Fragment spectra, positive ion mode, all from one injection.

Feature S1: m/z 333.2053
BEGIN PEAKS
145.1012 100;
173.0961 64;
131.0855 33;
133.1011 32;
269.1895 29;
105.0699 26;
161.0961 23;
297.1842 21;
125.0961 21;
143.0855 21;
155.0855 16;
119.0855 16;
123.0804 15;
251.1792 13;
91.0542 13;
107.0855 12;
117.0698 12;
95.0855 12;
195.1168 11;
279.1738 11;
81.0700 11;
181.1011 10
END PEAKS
Ion formula C20H29O4+; adduct and structure open. Estimated probability 1.00. tR 230 s.
Fragment ions: m/z 81.0700 C6H9+; m/z 91.0542 C7H7+; m/z 95.0855 C7H11+; m/z 105.0699 C8H9+; m/z 107.0855 C8H11+; m/z 117.0698 C9H9+; m/z 119.0855 C9H11+; m/z 123.0804 C8H11O+; m/z 125.0961 C8H13O+; m/z 131.0855 C10H11+; m/z 133.1011 C10H13+; m/z 143.0855 C11H11+ (C9H18O4 lost); m/z 145.1012 C11H13+ (C9H16O4 lost); m/z 155.0855 C12H11+ (C8H18O4 lost); m/z 161.0961 C11H13O+ (C9H16O3 lost); m/z 173.0961 C12H13O+ (C8H16O3 lost); m/z 181.1011 C14H13+ (C6H16O4 lost); m/z 251.1792 C19H23+ (CH6O4 lost); m/z 269.1895 C19H25O+ (CH2O2 + H2O lost); m/z 279.1738 C20H23O+ (3 H2O lost); m/z 297.1842 C20H25O2+ (2 H2O lost)

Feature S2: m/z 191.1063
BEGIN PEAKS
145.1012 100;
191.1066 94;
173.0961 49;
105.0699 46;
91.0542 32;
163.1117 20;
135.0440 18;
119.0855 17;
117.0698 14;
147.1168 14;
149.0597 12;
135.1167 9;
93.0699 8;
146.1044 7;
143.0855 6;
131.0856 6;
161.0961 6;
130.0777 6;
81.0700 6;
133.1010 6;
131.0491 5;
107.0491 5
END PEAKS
Ion formula C12H15O2+; adduct and structure open. Estimated probability 1.00. tR 231 s.
Fragment ions: m/z 81.0700 C6H9+ (C6H6O2 lost); m/z 91.0542 C7H7+ (C5H8O2 lost); m/z 93.0699 C7H9+ (C5H6O2 lost); m/z 105.0699 C8H9+ (C4H6O2 lost); m/z 107.0491 C7H7O+ (C5H8O lost); m/z 117.0698 C9H9+ (C3H6O2 lost); m/z 119.0855 C9H11+ (C3H4O2 lost); m/z 131.0491 C9H7O+ (C3H8O lost); m/z 131.0856 C10H11+ (C2H4O2 lost); m/z 133.1010 C10H13+ (C2H2O2 lost); m/z 135.0440 C8H7O2+ (C4H8 lost); m/z 135.1167 C10H15+ (C2O2 lost); m/z 143.0855 C11H11+ (CH4O2 lost); m/z 145.1012 C11H13+ (CH2O2 lost); m/z 147.1168 C11H15+ (CO2 lost); m/z 149.0597 C9H9O2+ (C3H6 lost); m/z 161.0961 C11H13O+ (CH2O lost); m/z 163.1117 C11H15O+ (CO lost); m/z 173.0961 C12H13O+ (H2O lost); m/z 191.1066 C12H15O2+ precursor

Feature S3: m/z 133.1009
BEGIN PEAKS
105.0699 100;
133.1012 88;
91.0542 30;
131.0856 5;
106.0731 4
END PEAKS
Ion formula C10H13+; adduct and structure open. Estimated probability 1.00. May be an in-source fragment of S1. tR 231 s.
Fragment ions: m/z 91.0542 C7H7+ (C3H6 lost); m/z 105.0699 C8H9+ (C2H4 lost); m/z 133.1012 C10H13+ precursor

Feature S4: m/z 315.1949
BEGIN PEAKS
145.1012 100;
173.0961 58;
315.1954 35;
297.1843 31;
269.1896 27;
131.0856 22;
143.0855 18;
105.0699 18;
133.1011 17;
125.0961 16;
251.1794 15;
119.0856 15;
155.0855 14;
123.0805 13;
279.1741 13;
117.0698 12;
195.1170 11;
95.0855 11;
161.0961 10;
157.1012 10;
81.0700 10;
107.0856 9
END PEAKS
Ion formula C20H27O3+; adduct and structure open. Estimated probability 1.00. tR 232 s.
Fragment ions: m/z 81.0700 C6H9+; m/z 95.0855 C7H11+; m/z 105.0699 C8H9+; m/z 107.0856 C8H11+; m/z 117.0698 C9H9+ (C11H18O3 lost); m/z 119.0856 C9H11+ (C11H16O3 lost); m/z 123.0805 C8H11O+ (C12H16O2 lost); m/z 125.0961 C8H13O+ (C12H14O2 lost); m/z 131.0856 C10H11+ (C10H16O3 lost); m/z 133.1011 C10H13+ (C10H14O3 lost); m/z 143.0855 C11H11+ (C9H16O3 lost); m/z 145.1012 C11H13+ (C9H14O3 lost); m/z 155.0855 C12H11+ (C8H16O3 lost); m/z 157.1012 C12H13+ (C8H14O3 lost); m/z 161.0961 C11H13O+ (C9H14O2 lost); m/z 173.0961 C12H13O+ (C8H14O2 lost); m/z 195.1170 C15H15+ (C5H12O3 lost); m/z 251.1794 C19H23+ (CH2O2 + H2O lost); m/z 269.1896 C19H25O+ (CH2O2 lost); m/z 279.1741 C20H23O+ (2 H2O lost); m/z 297.1843 C20H25O2+ (H2O lost); m/z 315.1954 C20H27O3+ precursor

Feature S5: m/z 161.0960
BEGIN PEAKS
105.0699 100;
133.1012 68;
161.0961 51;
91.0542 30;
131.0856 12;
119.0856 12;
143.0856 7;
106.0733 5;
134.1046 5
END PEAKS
Ion formula C11H13O+; adduct and structure open. Estimated probability 1.00. Possibly an in-source product of S1. tR 232 s.
Fragment ions: m/z 91.0542 C7H7+ (C4H6O lost); m/z 105.0699 C8H9+ (C3H4O lost); m/z 119.0856 C9H11+ (C2H2O lost); m/z 131.0856 C10H11+ (CH2O lost); m/z 133.1012 C10H13+ (CO lost); m/z 143.0856 C11H11+ (H2O lost); m/z 161.0961 C11H13O+ precursor

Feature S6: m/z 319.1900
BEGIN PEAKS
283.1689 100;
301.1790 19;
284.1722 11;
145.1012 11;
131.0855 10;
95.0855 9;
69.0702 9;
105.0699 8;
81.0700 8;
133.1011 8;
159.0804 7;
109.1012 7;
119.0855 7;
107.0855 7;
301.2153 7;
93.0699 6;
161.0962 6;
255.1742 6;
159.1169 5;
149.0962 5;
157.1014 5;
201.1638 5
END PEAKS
Ion C19H27O4+, likely [M+H]+ of C19H26O4; structure open. Estimated probability 0.72. tR 233 s.
Fragment ions: m/z 69.0702 C5H9+; m/z 81.0700 C6H9+; m/z 93.0699 C7H9+; m/z 95.0855 C7H11+; m/z 105.0699 C8H9+; m/z 107.0855 C8H11+; m/z 109.1012 C8H13+; m/z 119.0855 C9H11+; m/z 131.0855 C10H11+ (C9H16O4 lost); m/z 133.1011 C10H13+ (C9H14O4 lost); m/z 145.1012 C11H13+ (C8H14O4 lost); m/z 149.0962 C10H13O+ (C9H14O3 lost); m/z 157.1014 C12H13+ (C7H14O4 lost); m/z 159.0804 C11H11O+ (C8H16O3 lost); m/z 159.1169 C12H15+ (C7H12O4 lost); m/z 161.0962 C11H13O+ (C8H14O3 lost); m/z 201.1638 C15H21+ (C4H6O4 lost); m/z 255.1742 C18H23O+ (CH2O2 + H2O lost); m/z 283.1689 C19H23O2+ (2 H2O lost); m/z 301.1790 C19H25O3+ (H2O lost)
Structure candidates for C19H26O4 [M+H]+, most likely first: CC12CC(O)C(O)CC1CCC1=C2CC(=O)C2(C)CC(=O)CC12: 8%; 9alpha,14alpha-dihydroxyandrostenedione, CC12CCC3(O)C(CCC4=CC(=O)CCC43C)C1(O)CCC2=O: 3%; something else: 89%

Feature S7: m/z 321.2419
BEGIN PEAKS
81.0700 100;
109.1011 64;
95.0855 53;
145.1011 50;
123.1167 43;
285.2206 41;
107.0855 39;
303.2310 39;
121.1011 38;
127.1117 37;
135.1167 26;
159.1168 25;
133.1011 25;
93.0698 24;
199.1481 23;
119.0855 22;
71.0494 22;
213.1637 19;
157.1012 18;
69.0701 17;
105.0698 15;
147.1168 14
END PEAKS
Ion formula C20H33O3+; adduct and structure open. Estimated probability 1.00. tR 234 s.
Fragment ions: m/z 69.0701 C5H9+; m/z 71.0494 C4H7O+; m/z 81.0700 C6H9+; m/z 93.0698 C7H9+; m/z 95.0855 C7H11+; m/z 105.0698 C8H9+; m/z 107.0855 C8H11+; m/z 109.1011 C8H13+; m/z 119.0855 C9H11+; m/z 121.1011 C9H13+; m/z 123.1167 C9H15+ (C11H18O3 lost); m/z 127.1117 C8H15O+ (C12H18O2 lost); m/z 133.1011 C10H13+ (C10H20O3 lost); m/z 135.1167 C10H15+ (C10H18O3 lost); m/z 145.1011 C11H13+ (C9H20O3 lost); m/z 147.1168 C11H15+ (C9H18O3 lost); m/z 157.1012 C12H13+ (C8H20O3 lost); m/z 159.1168 C12H15+ (C8H18O3 lost); m/z 285.2206 C20H29O+ (2 H2O lost); m/z 303.2310 C20H31O2+ (H2O lost)

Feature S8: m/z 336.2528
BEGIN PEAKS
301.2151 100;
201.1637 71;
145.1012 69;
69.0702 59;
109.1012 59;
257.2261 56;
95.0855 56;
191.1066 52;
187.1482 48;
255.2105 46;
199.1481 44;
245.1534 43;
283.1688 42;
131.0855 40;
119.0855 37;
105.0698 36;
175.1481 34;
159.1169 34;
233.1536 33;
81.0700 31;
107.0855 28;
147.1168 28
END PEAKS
Ion C20H34NO3+, likely [M+NH4]+ of C20H30O3; structure open. Estimated probability 0.99. tR 234 s.
Fragment ions: m/z 69.0702 C5H9+; m/z 81.0700 C6H9+; m/z 95.0855 C7H11+; m/z 105.0698 C8H9+; m/z 107.0855 C8H11+; m/z 109.1012 C8H13+; m/z 119.0855 C9H11+; m/z 131.0855 C10H11+; m/z 145.1012 C11H13+ (C9H21NO3 lost); m/z 147.1168 C11H15+ (C9H19NO3 lost); m/z 159.1169 C12H15+ (C8H19NO3 lost); m/z 175.1481 C13H19+ (C7H15NO3 lost); m/z 187.1482 C14H19+ (C6H15NO3 lost); m/z 191.1066 C12H15O2+ (C8H19NO lost); m/z 201.1637 C15H21+ (C5H13NO3 lost); m/z 233.1536 C15H21O2+ (C5H13NO lost); m/z 255.2105 C19H27+ (CH7NO3 lost); m/z 257.2261 C19H29+ (CH5NO3 lost); m/z 301.2151 C20H29O2+ (H2O + NH3 lost)

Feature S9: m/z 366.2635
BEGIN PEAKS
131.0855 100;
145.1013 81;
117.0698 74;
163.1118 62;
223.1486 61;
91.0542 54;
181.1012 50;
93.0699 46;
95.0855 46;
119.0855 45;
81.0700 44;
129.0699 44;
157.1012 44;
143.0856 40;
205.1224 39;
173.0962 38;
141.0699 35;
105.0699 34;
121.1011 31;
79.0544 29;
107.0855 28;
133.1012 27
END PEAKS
Ion C21H36NO4+, likely [M+NH4]+ of C21H32O4; structure open. Estimated probability 0.95. tR 236 s.
Fragment ions: m/z 79.0544 C6H7+; m/z 81.0700 C6H9+; m/z 91.0542 C7H7+; m/z 93.0699 C7H9+; m/z 95.0855 C7H11+; m/z 105.0699 C8H9+; m/z 107.0855 C8H11+; m/z 117.0698 C9H9+; m/z 119.0855 C9H11+; m/z 121.1011 C9H13+; m/z 129.0699 C10H9+; m/z 131.0855 C10H11+; m/z 133.1012 C10H13+; m/z 141.0699 C11H9+; m/z 143.0856 C11H11+; m/z 145.1013 C11H13+; m/z 157.1012 C12H13+; m/z 163.1118 C11H15O+; m/z 173.0962 C12H13O+ (C9H23NO3 lost); m/z 181.1012 C14H13+ (C7H23NO4 lost); m/z 205.1224 C13H17O2+ (C8H19NO2 lost)

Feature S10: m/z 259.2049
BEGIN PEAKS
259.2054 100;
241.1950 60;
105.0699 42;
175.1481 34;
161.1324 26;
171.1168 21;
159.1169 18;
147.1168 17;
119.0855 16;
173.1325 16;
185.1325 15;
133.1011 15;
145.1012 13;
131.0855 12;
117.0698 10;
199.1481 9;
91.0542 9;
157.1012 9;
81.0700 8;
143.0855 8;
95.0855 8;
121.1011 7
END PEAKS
Ion formula C18H27O+; adduct and structure open. Class: Fatty Acyls. Estimated probability 1.00. tR 237 s.
Fragment ions: m/z 81.0700 C6H9+ (C12H18O lost); m/z 91.0542 C7H7+ (C11H20O lost); m/z 95.0855 C7H11+ (C11H16O lost); m/z 105.0699 C8H9+ (C10H18O lost); m/z 117.0698 C9H9+ (C9H18O lost); m/z 119.0855 C9H11+ (C9H16O lost); m/z 121.1011 C9H13+ (C9H14O lost); m/z 131.0855 C10H11+ (C8H16O lost); m/z 133.1011 C10H13+ (C8H14O lost); m/z 143.0855 C11H11+ (C7H16O lost); m/z 145.1012 C11H13+ (C7H14O lost); m/z 147.1168 C11H15+ (C7H12O lost); m/z 157.1012 C12H13+ (C6H14O lost); m/z 159.1169 C12H15+ (C6H12O lost); m/z 161.1324 C12H17+ (C6H10O lost); m/z 171.1168 C13H15+ (C5H12O lost); m/z 173.1325 C13H17+ (C5H10O lost); m/z 175.1481 C13H19+ (C5H8O lost); m/z 185.1325 C14H17+ (C4H10O lost); m/z 199.1481 C15H19+ (C3H8O lost); m/z 241.1950 C18H25+ (H2O lost); m/z 259.2054 C18H27O+ precursor

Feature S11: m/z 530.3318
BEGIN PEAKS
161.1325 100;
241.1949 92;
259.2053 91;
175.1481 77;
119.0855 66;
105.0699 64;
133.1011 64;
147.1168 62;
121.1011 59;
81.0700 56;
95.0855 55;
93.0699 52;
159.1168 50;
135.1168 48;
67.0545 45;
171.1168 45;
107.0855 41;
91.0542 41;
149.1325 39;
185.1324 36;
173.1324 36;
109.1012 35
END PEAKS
Ion C27H48NO9+, likely [M+NH4]+ of C27H44O9; structure open. Estimated probability 0.97. tR 237 s.
Fragment ions: m/z 67.0545 C5H7+; m/z 81.0700 C6H9+; m/z 91.0542 C7H7+; m/z 93.0699 C7H9+; m/z 95.0855 C7H11+; m/z 105.0699 C8H9+; m/z 107.0855 C8H11+; m/z 109.1012 C8H13+; m/z 119.0855 C9H11+; m/z 121.1011 C9H13+; m/z 133.1011 C10H13+; m/z 135.1168 C10H15+; m/z 147.1168 C11H15+; m/z 149.1325 C11H17+; m/z 159.1168 C12H15+; m/z 161.1325 C12H17+; m/z 171.1168 C13H15+; m/z 173.1324 C13H17+; m/z 175.1481 C13H19+; m/z 185.1324 C14H17+; m/z 241.1949 C18H25+; m/z 259.2053 C18H27O+

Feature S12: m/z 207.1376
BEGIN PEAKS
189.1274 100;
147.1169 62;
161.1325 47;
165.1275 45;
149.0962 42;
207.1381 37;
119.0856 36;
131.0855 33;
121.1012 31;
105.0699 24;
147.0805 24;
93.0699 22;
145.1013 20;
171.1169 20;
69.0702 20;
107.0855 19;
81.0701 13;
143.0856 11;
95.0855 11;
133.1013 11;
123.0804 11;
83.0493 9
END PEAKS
Ion formula C13H19O2+; adduct and structure open. Estimated probability 1.00. tR 240 s.
Fragment ions: m/z 69.0702 C5H9+ (C8H10O2 lost); m/z 81.0701 C6H9+ (C7H10O2 lost); m/z 83.0493 C5H7O+ (C8H12O lost); m/z 93.0699 C7H9+ (C6H10O2 lost); m/z 95.0855 C7H11+ (C6H8O2 lost); m/z 105.0699 C8H9+ (C5H10O2 lost); m/z 107.0855 C8H11+ (C5H8O2 lost); m/z 119.0856 C9H11+ (C4H8O2 lost); m/z 121.1012 C9H13+ (C4H6O2 lost); m/z 123.0804 C8H11O+ (C5H8O lost); m/z 131.0855 C10H11+ (C3H8O2 lost); m/z 133.1013 C10H13+ (C3H6O2 lost); m/z 143.0856 C11H11+ (C2H8O2 lost); m/z 145.1013 C11H13+ (C2H6O2 lost); m/z 147.0805 C10H11O+ (C3H8O lost); m/z 147.1169 C11H15+ (C2H4O2 lost); m/z 149.0962 C10H13O+ (C3H6O lost); m/z 161.1325 C12H17+ (CH2O2 lost); m/z 165.1275 C11H17O+ (C2H2O lost); m/z 171.1169 C13H15+ (2 H2O lost); m/z 189.1274 C13H17O+ (H2O lost); m/z 207.1381 C13H19O2+ precursor

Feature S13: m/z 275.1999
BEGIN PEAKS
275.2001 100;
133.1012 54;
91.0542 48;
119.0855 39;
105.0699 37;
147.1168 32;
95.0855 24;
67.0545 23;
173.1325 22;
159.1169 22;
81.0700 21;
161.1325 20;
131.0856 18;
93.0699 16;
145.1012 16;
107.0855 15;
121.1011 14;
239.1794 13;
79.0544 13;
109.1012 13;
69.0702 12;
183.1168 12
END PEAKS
Ion formula C18H27O2+; adduct and structure open. Class: Fatty Acyls. Estimated probability 1.00. tR 242 s.
Fragment ions: m/z 67.0545 C5H7+; m/z 69.0702 C5H9+; m/z 79.0544 C6H7+ (C12H20O2 lost); m/z 81.0700 C6H9+ (C12H18O2 lost); m/z 91.0542 C7H7+ (C11H20O2 lost); m/z 93.0699 C7H9+ (C11H18O2 lost); m/z 95.0855 C7H11+ (C11H16O2 lost); m/z 105.0699 C8H9+ (C10H18O2 lost); m/z 107.0855 C8H11+ (C10H16O2 lost); m/z 109.1012 C8H13+ (C10H14O2 lost); m/z 119.0855 C9H11+ (C9H16O2 lost); m/z 121.1011 C9H13+ (C9H14O2 lost); m/z 131.0856 C10H11+ (C8H16O2 lost); m/z 133.1012 C10H13+ (C8H14O2 lost); m/z 145.1012 C11H13+ (C7H14O2 lost); m/z 147.1168 C11H15+ (C7H12O2 lost); m/z 159.1169 C12H15+ (C6H12O2 lost); m/z 161.1325 C12H17+ (C6H10O2 lost); m/z 173.1325 C13H17+ (C5H10O2 lost); m/z 239.1794 C18H23+ (2 H2O lost); m/z 275.2001 C18H27O2+ precursor

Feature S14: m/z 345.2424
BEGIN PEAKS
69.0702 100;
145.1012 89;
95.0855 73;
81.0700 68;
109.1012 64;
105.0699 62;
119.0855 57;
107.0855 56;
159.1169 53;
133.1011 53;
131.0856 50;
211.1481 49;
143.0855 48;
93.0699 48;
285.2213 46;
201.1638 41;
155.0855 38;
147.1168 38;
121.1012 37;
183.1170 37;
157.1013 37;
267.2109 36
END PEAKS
Ion formula C22H33O3+; adduct and structure open. Estimated probability 1.00. tR 242 s.
Fragment ions: m/z 69.0702 C5H9+; m/z 81.0700 C6H9+; m/z 93.0699 C7H9+; m/z 95.0855 C7H11+; m/z 105.0699 C8H9+; m/z 107.0855 C8H11+; m/z 109.1012 C8H13+; m/z 119.0855 C9H11+; m/z 121.1012 C9H13+; m/z 131.0856 C10H11+; m/z 133.1011 C10H13+; m/z 143.0855 C11H11+; m/z 145.1012 C11H13+; m/z 147.1168 C11H15+ (C11H18O3 lost); m/z 155.0855 C12H11+ (C10H22O3 lost); m/z 157.1013 C12H13+ (C10H20O3 lost); m/z 159.1169 C12H15+ (C10H18O3 lost); m/z 183.1170 C14H15+ (C8H18O3 lost); m/z 201.1638 C15H21+ (C7H12O3 lost); m/z 211.1481 C16H19+ (C6H14O3 lost); m/z 267.2109 C20H27+ (C2H6O3 lost); m/z 285.2213 C20H29O+ (C2H4O2 lost)

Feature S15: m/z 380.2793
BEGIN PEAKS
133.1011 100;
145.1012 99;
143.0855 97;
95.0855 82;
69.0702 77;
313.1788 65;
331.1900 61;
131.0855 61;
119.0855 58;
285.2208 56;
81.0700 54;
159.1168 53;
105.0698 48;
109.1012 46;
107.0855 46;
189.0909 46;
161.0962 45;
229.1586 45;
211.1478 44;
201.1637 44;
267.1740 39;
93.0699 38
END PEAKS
Ion C22H38NO4+, likely [M+NH4]+ of C22H34O4; structure open. Estimated probability 0.94. tR 243 s.
Fragment ions: m/z 69.0702 C5H9+; m/z 81.0700 C6H9+; m/z 93.0699 C7H9+; m/z 95.0855 C7H11+; m/z 105.0698 C8H9+; m/z 107.0855 C8H11+; m/z 109.1012 C8H13+; m/z 119.0855 C9H11+; m/z 131.0855 C10H11+; m/z 133.1011 C10H13+; m/z 143.0855 C11H11+; m/z 145.1012 C11H13+; m/z 159.1168 C12H15+; m/z 161.0962 C11H13O+; m/z 189.0909 C12H13O2+ (C10H25NO2 lost); m/z 201.1637 C15H21+ (C7H17NO4 lost); m/z 267.1740 C19H23O+ (C3H15NO3 lost); m/z 285.2208 C20H29O+ (C2H9NO3 lost)

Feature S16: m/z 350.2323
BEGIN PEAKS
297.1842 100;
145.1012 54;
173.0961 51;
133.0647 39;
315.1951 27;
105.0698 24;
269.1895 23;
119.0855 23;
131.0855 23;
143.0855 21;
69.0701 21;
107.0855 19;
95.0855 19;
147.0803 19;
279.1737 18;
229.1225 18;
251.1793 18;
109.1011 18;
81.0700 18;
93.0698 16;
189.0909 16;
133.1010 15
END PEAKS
Ion C20H32NO4+, likely [M+NH4]+ of C20H28O4; structure open. Estimated probability 1.00. tR 243 s.
Fragment ions: m/z 69.0701 C5H9+; m/z 81.0700 C6H9+; m/z 93.0698 C7H9+; m/z 95.0855 C7H11+; m/z 105.0698 C8H9+; m/z 107.0855 C8H11+; m/z 109.1011 C8H13+; m/z 119.0855 C9H11+; m/z 131.0855 C10H11+; m/z 133.0647 C9H9O+; m/z 133.1010 C10H13+; m/z 143.0855 C11H11+; m/z 145.1012 C11H13+; m/z 147.0803 C10H11O+; m/z 173.0961 C12H13O+ (C8H19NO3 lost); m/z 189.0909 C12H13O2+ (C8H19NO2 lost); m/z 251.1793 C19H23+ (CH9NO4 lost); m/z 269.1895 C19H25O+ (CH7NO3 lost); m/z 279.1737 C20H23O+ (H9NO3 lost); m/z 297.1842 C20H25O2+ (2 H2O + NH3 lost); m/z 315.1951 C20H27O3+ (H2O + NH3 lost)

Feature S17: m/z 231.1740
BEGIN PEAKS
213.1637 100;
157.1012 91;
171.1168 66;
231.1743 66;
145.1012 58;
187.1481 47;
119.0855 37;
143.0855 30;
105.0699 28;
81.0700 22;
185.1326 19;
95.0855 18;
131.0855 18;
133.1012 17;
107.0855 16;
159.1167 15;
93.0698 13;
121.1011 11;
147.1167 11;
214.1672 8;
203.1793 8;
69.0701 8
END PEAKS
Ion formula C16H23O+; adduct and structure open. Estimated probability 1.00. tR 245 s.
Fragment ions: m/z 69.0701 C5H9+ (C11H14O lost); m/z 81.0700 C6H9+ (C10H14O lost); m/z 93.0698 C7H9+ (C9H14O lost); m/z 95.0855 C7H11+ (C9H12O lost); m/z 105.0699 C8H9+ (C8H14O lost); m/z 107.0855 C8H11+ (C8H12O lost); m/z 119.0855 C9H11+ (C7H12O lost); m/z 121.1011 C9H13+ (C7H10O lost); m/z 131.0855 C10H11+ (C6H12O lost); m/z 133.1012 C10H13+ (C6H10O lost); m/z 143.0855 C11H11+ (C5H12O lost); m/z 145.1012 C11H13+ (C5H10O lost); m/z 147.1167 C11H15+ (C5H8O lost); m/z 157.1012 C12H13+ (C4H10O lost); m/z 159.1167 C12H15+ (C4H8O lost); m/z 171.1168 C13H15+ (C3H8O lost); m/z 185.1326 C14H17+ (C2H6O lost); m/z 187.1481 C14H19+ (C2H4O lost); m/z 203.1793 C15H23+ (CO lost); m/z 213.1637 C16H21+ (H2O lost); m/z 231.1743 C16H23O+ precursor

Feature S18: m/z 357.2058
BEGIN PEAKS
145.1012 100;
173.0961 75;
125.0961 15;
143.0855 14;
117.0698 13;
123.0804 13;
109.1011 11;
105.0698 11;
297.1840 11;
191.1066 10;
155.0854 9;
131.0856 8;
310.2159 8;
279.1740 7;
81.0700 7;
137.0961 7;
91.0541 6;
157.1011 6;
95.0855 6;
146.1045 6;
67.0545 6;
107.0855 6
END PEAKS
Ion formula C22H29O4+; adduct and structure open. Estimated probability 1.00. tR 245 s.
Fragment ions: m/z 67.0545 C5H7+; m/z 81.0700 C6H9+; m/z 91.0541 C7H7+; m/z 95.0855 C7H11+; m/z 105.0698 C8H9+; m/z 107.0855 C8H11+; m/z 109.1011 C8H13+; m/z 117.0698 C9H9+; m/z 123.0804 C8H11O+; m/z 125.0961 C8H13O+; m/z 131.0856 C10H11+; m/z 137.0961 C9H13O+; m/z 143.0855 C11H11+; m/z 145.1012 C11H13+; m/z 155.0854 C12H11+; m/z 157.1011 C12H13+; m/z 173.0961 C12H13O+ (C10H16O3 lost); m/z 191.1066 C12H15O2+ (C10H14O2 lost); m/z 279.1740 C20H23O+ (C2H6O3 lost); m/z 297.1840 C20H25O2+ (C2H4O2 lost)

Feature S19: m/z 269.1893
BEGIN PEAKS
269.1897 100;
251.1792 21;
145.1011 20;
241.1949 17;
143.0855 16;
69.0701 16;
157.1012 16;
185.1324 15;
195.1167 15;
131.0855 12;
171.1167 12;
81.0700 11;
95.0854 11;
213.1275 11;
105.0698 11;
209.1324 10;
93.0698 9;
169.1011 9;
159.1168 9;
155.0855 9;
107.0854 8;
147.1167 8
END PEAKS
Ion formula C19H25O+; adduct and structure open. Estimated probability 1.00. Co-elutes with S16, which gives this ion as a fragment: possibly formed in the source. tR 246 s.
Fragment ions: m/z 69.0701 C5H9+; m/z 81.0700 C6H9+ (C13H16O lost); m/z 93.0698 C7H9+ (C12H16O lost); m/z 95.0854 C7H11+ (C12H14O lost); m/z 105.0698 C8H9+ (C11H16O lost); m/z 107.0854 C8H11+ (C11H14O lost); m/z 131.0855 C10H11+ (C9H14O lost); m/z 143.0855 C11H11+ (C8H14O lost); m/z 145.1011 C11H13+ (C8H12O lost); m/z 147.1167 C11H15+ (C8H10O lost); m/z 155.0855 C12H11+ (C7H14O lost); m/z 157.1012 C12H13+ (C7H12O lost); m/z 159.1168 C12H15+ (C7H10O lost); m/z 169.1011 C13H13+ (C6H12O lost); m/z 171.1167 C13H15+ (C6H10O lost); m/z 185.1324 C14H17+ (C5H8O lost); m/z 195.1167 C15H15+ (C4H10O lost); m/z 209.1324 C16H17+ (C3H8O lost); m/z 213.1275 C15H17O+ (C4H8 lost); m/z 241.1949 C18H25+ (CO lost); m/z 251.1792 C19H23+ (H2O lost); m/z 269.1897 C19H25O+ precursor

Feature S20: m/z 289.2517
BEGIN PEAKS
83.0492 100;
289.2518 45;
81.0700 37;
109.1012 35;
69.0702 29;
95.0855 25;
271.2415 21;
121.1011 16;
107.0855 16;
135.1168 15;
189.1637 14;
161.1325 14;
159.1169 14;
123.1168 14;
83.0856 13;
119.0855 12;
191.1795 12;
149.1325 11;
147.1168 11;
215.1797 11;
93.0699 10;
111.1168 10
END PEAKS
Ion formula C20H33O+; adduct and structure open. Estimated probability 1.00. tR 248 s.
Fragment ions: m/z 69.0702 C5H9+; m/z 81.0700 C6H9+; m/z 83.0492 C5H7O+; m/z 83.0856 C6H11+; m/z 93.0699 C7H9+ (C13H24O lost); m/z 95.0855 C7H11+ (C13H22O lost); m/z 107.0855 C8H11+ (C12H22O lost); m/z 109.1012 C8H13+ (C12H20O lost); m/z 111.1168 C8H15+ (C12H18O lost); m/z 119.0855 C9H11+ (C11H22O lost); m/z 121.1011 C9H13+ (C11H20O lost); m/z 123.1168 C9H15+ (C11H18O lost); m/z 135.1168 C10H15+ (C10H18O lost); m/z 147.1168 C11H15+ (C9H18O lost); m/z 149.1325 C11H17+ (C9H16O lost); m/z 159.1169 C12H15+ (C8H18O lost); m/z 161.1325 C12H17+ (C8H16O lost); m/z 189.1637 C14H21+ (C6H12O lost); m/z 191.1795 C14H23+ (C6H10O lost); m/z 215.1797 C16H23+ (C4H10O lost); m/z 271.2415 C20H31+ (H2O lost); m/z 289.2518 C20H33O+ precursor

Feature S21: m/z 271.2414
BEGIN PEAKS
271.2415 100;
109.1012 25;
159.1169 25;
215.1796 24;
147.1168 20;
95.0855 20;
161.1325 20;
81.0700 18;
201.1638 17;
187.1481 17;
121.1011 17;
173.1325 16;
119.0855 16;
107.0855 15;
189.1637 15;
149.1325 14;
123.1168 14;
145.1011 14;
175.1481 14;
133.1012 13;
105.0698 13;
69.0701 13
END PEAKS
Ion formula C20H31+; adduct and structure open. Estimated probability 1.00. tR 248 s.
Fragment ions: m/z 69.0701 C5H9+; m/z 81.0700 C6H9+ (C14H22 lost); m/z 95.0855 C7H11+ (C13H20 lost); m/z 105.0698 C8H9+ (C12H22 lost); m/z 107.0855 C8H11+ (C12H20 lost); m/z 109.1012 C8H13+ (C12H18 lost); m/z 119.0855 C9H11+ (C11H20 lost); m/z 121.1011 C9H13+ (C11H18 lost); m/z 123.1168 C9H15+ (C11H16 lost); m/z 133.1012 C10H13+ (C10H18 lost); m/z 145.1011 C11H13+ (C9H18 lost); m/z 147.1168 C11H15+ (C9H16 lost); m/z 149.1325 C11H17+ (C9H14 lost); m/z 159.1169 C12H15+ (C8H16 lost); m/z 161.1325 C12H17+ (C8H14 lost); m/z 173.1325 C13H17+ (C7H14 lost); m/z 175.1481 C13H19+ (C7H12 lost); m/z 187.1481 C14H19+ (C6H12 lost); m/z 189.1637 C14H21+ (C6H10 lost); m/z 201.1638 C15H21+ (C5H10 lost); m/z 215.1796 C16H23+ (C4H8 lost); m/z 271.2415 C20H31+ precursor

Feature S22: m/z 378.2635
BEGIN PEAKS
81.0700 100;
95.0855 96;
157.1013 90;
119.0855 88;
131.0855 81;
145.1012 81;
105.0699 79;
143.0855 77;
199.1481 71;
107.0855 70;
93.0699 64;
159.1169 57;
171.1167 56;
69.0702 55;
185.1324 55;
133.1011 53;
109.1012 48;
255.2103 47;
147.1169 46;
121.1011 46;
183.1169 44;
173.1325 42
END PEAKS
Ion C22H36NO4+, likely [M+NH4]+ of C22H32O4; structure open. Estimated probability 0.94. tR 250 s.
Fragment ions: m/z 69.0702 C5H9+; m/z 81.0700 C6H9+; m/z 93.0699 C7H9+; m/z 95.0855 C7H11+; m/z 105.0699 C8H9+; m/z 107.0855 C8H11+; m/z 109.1012 C8H13+; m/z 119.0855 C9H11+; m/z 121.1011 C9H13+; m/z 131.0855 C10H11+; m/z 133.1011 C10H13+; m/z 143.0855 C11H11+; m/z 145.1012 C11H13+; m/z 147.1169 C11H15+; m/z 157.1013 C12H13+; m/z 159.1169 C12H15+; m/z 171.1167 C13H15+; m/z 173.1325 C13H17+; m/z 183.1169 C14H15+ (C8H21NO4 lost); m/z 185.1324 C14H17+ (C8H19NO4 lost); m/z 199.1481 C15H19+ (C7H17NO4 lost); m/z 255.2103 C19H27+ (C3H9NO4 lost)
Structure candidates for C22H32O4 [M+NH4]+, most likely first: Iloprost, CC#CCC(C)C(O)C=CC1C(O)CC2CC(=CCCCC(=O)O)CC21: 47%; something else: 53%

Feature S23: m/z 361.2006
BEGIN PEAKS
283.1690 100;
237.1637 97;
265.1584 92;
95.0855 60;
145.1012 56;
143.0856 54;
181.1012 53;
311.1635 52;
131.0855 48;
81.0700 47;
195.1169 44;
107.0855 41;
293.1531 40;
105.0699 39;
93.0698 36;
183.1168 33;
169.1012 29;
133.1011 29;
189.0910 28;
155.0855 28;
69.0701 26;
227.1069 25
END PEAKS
Ion formula C21H29O5+; adduct and structure open. Estimated probability 0.99. tR 251 s.
Fragment ions: m/z 69.0701 C5H9+; m/z 81.0700 C6H9+; m/z 93.0698 C7H9+; m/z 95.0855 C7H11+; m/z 105.0699 C8H9+; m/z 107.0855 C8H11+; m/z 131.0855 C10H11+; m/z 133.1011 C10H13+; m/z 143.0856 C11H11+; m/z 145.1012 C11H13+; m/z 155.0855 C12H11+; m/z 169.1012 C13H13+ (C8H16O5 lost); m/z 181.1012 C14H13+ (C7H16O5 lost); m/z 183.1168 C14H15+ (C7H14O5 lost); m/z 189.0910 C12H13O2+ (C9H16O3 lost); m/z 195.1169 C15H15+ (C6H14O5 lost); m/z 227.1069 C15H15O2+ (C6H14O3 lost); m/z 237.1637 C18H21+ (C3H8O5 lost); m/z 265.1584 C19H21O+ (C2H8O4 lost); m/z 283.1690 C19H23O2+ (C2H6O3 lost); m/z 293.1531 C20H21O2+ (CH8O3 lost); m/z 311.1635 C20H23O3+ (CH6O2 lost)

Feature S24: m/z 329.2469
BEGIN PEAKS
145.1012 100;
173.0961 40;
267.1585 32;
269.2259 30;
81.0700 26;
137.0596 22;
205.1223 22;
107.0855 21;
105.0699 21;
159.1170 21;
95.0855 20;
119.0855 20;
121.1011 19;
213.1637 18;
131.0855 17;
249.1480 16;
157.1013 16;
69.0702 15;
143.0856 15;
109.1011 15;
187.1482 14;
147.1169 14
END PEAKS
Ion formula C22H33O2+; adduct and structure open. Estimated probability 1.00. tR 254 s.
Fragment ions: m/z 69.0702 C5H9+; m/z 81.0700 C6H9+; m/z 95.0855 C7H11+; m/z 105.0699 C8H9+; m/z 107.0855 C8H11+; m/z 109.1011 C8H13+; m/z 119.0855 C9H11+; m/z 121.1011 C9H13+; m/z 131.0855 C10H11+ (C12H22O2 lost); m/z 137.0596 C8H9O2+ (C14H24 lost); m/z 143.0856 C11H11+ (C11H22O2 lost); m/z 145.1012 C11H13+ (C11H20O2 lost); m/z 147.1169 C11H15+ (C11H18O2 lost); m/z 157.1013 C12H13+ (C10H20O2 lost); m/z 159.1170 C12H15+ (C10H18O2 lost); m/z 173.0961 C12H13O+ (C10H20O lost); m/z 187.1482 C14H19+ (C8H14O2 lost); m/z 205.1223 C13H17O2+ (C9H16 lost); m/z 213.1637 C16H21+ (C6H12O2 lost); m/z 269.2259 C20H29+ (C2H4O2 lost)

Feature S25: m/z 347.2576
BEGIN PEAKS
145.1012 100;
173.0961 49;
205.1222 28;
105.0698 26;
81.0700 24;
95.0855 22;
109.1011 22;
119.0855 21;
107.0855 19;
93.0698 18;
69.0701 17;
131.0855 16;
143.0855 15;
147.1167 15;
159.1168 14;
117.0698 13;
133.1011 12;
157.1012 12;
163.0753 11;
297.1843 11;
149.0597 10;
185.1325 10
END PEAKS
Ion formula C22H35O3+; adduct and structure open. Class: Prenol lipids. Estimated probability 1.00. tR 254 s.
Fragment ions: m/z 69.0701 C5H9+; m/z 81.0700 C6H9+; m/z 93.0698 C7H9+; m/z 95.0855 C7H11+; m/z 105.0698 C8H9+; m/z 107.0855 C8H11+; m/z 109.1011 C8H13+; m/z 117.0698 C9H9+; m/z 119.0855 C9H11+; m/z 131.0855 C10H11+; m/z 133.1011 C10H13+; m/z 143.0855 C11H11+; m/z 145.1012 C11H13+; m/z 147.1167 C11H15+; m/z 149.0597 C9H9O2+ (C13H26O lost); m/z 157.1012 C12H13+ (C10H22O3 lost); m/z 159.1168 C12H15+ (C10H20O3 lost); m/z 163.0753 C10H11O2+ (C12H24O lost); m/z 173.0961 C12H13O+ (C10H22O2 lost); m/z 185.1325 C14H17+ (C8H18O3 lost); m/z 205.1222 C13H17O2+ (C9H18O lost)

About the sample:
Source given for the study: environmental samples
Instrument: Q Exactive
Preparation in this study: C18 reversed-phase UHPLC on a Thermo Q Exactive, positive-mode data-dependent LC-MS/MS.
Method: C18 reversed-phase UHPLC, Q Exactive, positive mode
Data set: EMP 500 Metabolomics
Tags: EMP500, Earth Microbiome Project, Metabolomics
